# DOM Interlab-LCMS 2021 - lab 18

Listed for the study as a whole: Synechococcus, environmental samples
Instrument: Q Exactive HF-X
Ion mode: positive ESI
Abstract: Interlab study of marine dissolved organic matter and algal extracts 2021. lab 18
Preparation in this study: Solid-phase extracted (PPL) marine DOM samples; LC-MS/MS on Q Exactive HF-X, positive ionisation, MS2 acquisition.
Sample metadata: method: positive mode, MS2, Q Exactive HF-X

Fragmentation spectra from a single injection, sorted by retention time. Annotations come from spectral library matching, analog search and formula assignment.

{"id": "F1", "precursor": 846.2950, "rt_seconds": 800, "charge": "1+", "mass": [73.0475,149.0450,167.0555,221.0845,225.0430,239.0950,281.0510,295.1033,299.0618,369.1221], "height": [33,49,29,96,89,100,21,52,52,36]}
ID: Not annotated.

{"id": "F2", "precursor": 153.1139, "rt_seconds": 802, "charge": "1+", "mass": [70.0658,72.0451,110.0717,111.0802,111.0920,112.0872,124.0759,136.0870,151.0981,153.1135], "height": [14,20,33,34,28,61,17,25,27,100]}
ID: Composition C7H13N4+; not identified further. (p = 1.00).
Fragment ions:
153.1135 C7H13N4+ precursor
136.0870 C7H10N3+ (NH3 lost)
112.0872 C5H10N3+ (C2H3N lost)
111.0920 C6H11N2+ (CH2N2 lost)
110.0717 C5H8N3+ (C2H5N lost)
70.0658 C4H8N+ (C3H5N3 lost)

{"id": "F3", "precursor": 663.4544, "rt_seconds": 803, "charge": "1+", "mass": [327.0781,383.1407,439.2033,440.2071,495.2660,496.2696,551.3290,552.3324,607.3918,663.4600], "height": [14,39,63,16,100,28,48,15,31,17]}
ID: [M+H]+, C42H63O4P, CC(C)(C)c1ccc(OP(=O)(Oc2ccc(C(C)(C)C)cc2C(C)(C)C)Oc2ccc(C(C)(C)C)cc2C(C)(C)C)c(C(C)(C)C)c1, Tris(2,4-di-tert-butylphenyl)phosphate [level 2].
Fragment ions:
663.4600 C42H64O4P+ precursor
607.3918 C38H56O4P+ (C4H8 lost)
551.3290 C34H48O4P+
495.2660 C30H40O4P+
439.2033 C26H32O4P+
383.1407 C22H24O4P+
327.0781 C18H16O4P+

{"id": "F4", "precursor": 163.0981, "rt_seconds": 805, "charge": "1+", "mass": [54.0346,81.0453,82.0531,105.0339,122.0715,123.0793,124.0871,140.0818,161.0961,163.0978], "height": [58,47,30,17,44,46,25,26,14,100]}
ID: Composition C8H11N4+; not identified further. (p = 1.00).
Fragment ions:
163.0978 C8H11N4+ precursor
124.0871 C6H10N3+ (C2HN lost)
123.0793 C6H9N3+•
122.0715 C6H8N3+ (C2H3N lost)
81.0453 C4H5N2+ (C4H6N2 lost)
54.0346 C3H4N+

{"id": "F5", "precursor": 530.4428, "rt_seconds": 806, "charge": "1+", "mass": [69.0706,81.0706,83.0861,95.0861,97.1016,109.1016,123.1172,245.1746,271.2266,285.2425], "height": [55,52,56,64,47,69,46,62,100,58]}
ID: Ion C30H60NO6+, likely [M+NH4]+ of C30H56O6; structure open. (p = 0.95).
Fragment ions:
285.2425 C17H33O3+
271.2266 C16H31O3+
245.1746 C13H25O4+
123.1172 C9H15+
109.1016 C8H13+
97.1016 C7H13+
95.0861 C7H11+
83.0861 C6H11+
81.0706 C6H9+
69.0706 C5H9+

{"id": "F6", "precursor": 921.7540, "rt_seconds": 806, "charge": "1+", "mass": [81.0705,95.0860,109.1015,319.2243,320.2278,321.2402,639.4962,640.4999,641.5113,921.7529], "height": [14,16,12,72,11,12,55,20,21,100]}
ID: Ion C57H102NaO7+, likely [M+Na]+ of C57H102O7; structure open. Likely class: Glycerolipids. (p = 0.98).
Fragment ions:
921.7529 C57H102NaO7+ precursor
641.5113 C39H70NaO5+
321.2402 C18H34NaO3+
319.2243 C18H32NaO3+
109.1015 C8H13+
95.0860 C7H11+
81.0705 C6H9+

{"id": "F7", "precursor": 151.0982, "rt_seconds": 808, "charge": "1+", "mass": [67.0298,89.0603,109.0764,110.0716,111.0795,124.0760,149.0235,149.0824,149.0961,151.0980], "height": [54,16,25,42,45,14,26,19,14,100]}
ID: Composition C7H11N4+; not identified further. (p = 0.98).
Fragment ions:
151.0980 C7H11N4+ precursor
110.0716 C5H8N3+ (C2H3N lost)
109.0764 C6H9N2+ (CH2N2 lost)
67.0298 C3H3N2+ (C4H8N2 lost)

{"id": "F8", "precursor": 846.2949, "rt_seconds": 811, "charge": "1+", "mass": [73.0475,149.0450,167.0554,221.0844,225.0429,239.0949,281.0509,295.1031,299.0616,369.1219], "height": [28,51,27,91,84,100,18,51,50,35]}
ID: Unknown.

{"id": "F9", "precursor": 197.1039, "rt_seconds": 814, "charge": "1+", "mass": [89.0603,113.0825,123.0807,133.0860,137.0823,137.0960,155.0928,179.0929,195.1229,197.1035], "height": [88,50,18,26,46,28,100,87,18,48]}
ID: Ion C8H13N4O2+, likely [M+H]+ of C8H12N4O2; structure open. (p = 0.96).
Fragment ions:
197.1035 C8H13N4O2+ precursor
179.0929 C8H11N4O+ (H2O lost)
155.0928 C6H11N4O+ (C2H2O lost)
137.0960 C7H11N3+•
137.0823 C6H9N4+ (C2H4O2 lost)
113.0825 C4H9N4+ (C4H4O2 lost)

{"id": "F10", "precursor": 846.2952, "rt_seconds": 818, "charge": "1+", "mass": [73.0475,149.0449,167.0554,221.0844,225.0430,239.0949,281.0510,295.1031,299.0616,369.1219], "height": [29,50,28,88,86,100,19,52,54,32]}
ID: No confident match or formula.

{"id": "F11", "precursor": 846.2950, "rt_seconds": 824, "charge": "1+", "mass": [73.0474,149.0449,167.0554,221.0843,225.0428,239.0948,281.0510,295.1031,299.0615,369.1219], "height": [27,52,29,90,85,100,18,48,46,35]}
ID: Not annotated.

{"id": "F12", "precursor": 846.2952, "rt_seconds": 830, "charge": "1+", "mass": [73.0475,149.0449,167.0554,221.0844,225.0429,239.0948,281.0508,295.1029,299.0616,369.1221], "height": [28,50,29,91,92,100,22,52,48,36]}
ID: No confident match or formula.
